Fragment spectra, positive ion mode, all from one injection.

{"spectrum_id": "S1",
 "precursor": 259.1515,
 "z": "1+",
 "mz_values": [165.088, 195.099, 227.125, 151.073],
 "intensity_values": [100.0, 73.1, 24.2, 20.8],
 "assignment": ["C6H9N6+ loss of C3H10O3", "C7H11N6O+ loss of C2H8O2", "C8H15N6O2+ loss of CH4O", ""]}
Likely formula C9H18N6O3 ([M+H]+, ion C9H19N6O3+). Likely class: Triazines. Estimated probability 0.97. RT 1.5 min.
Structure candidates for C9H18N6O3 [M+H]+, most likely first: COCNc1nc(NCOC)nc(NCOC)n1 (45%); COCNc1nc(N)nc(N(COC)COC)n1 (24%); other (31%)

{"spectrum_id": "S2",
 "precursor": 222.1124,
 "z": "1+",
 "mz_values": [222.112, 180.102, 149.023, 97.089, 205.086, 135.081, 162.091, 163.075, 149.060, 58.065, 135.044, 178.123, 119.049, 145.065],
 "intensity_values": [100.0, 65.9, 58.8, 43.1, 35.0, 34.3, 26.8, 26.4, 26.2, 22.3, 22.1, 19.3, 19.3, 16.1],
 "assignment": ["C12H16NO3+ (precursor)", "C10H14NO2+ loss of C2H2O", "C8H5O3+ loss of C4H11N", "", "C12H13O3+ loss of NH3", "C9H11O+ loss of C3H5NO2", "C10H12NO+ loss of C2H4O2", "C10H11O2+ loss of C2H5NO", "C9H9O2+ loss of C3H7NO", "C3H8N+", "C8H7O2+ loss of C4H9NO", "C11H16NO+ loss of CO2", "C8H7O+", "C10H9O+ loss of C2H7NO2"]}
The ion is C12H16NO3+. Estimated probability 0.98. RT 1.4 min.

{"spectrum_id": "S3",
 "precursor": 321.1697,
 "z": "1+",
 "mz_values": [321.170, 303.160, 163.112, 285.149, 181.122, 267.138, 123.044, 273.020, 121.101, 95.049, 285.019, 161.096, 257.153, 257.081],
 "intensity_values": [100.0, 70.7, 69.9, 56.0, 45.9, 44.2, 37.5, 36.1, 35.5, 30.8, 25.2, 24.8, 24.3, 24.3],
 "assignment": ["C18H25O5+ (precursor)", "C18H23O4+ loss of H2O", "C11H15O+", "C18H21O3+ loss of 2 H2O", "C11H17O2+", "C18H19O2+ loss of 3 H2O", "C7H7O2+", "", "", "C6H7O+", "", "C11H13O+", "C17H21O2+ loss of CH2O2 + H2O", ""]}
Likely formula C18H24O5 ([M+H]+, ion C18H25O5+). Estimated probability 0.77. RT 1.3 min.

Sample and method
Organism or sample type: Alternaria
Acquired on: Q Exactive
Material: fungal culture extract
Time: 3 weeks
Extract: ethyl acetate
Method: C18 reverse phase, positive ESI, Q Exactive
Project: Chemical and Genetic Fungal Diversity
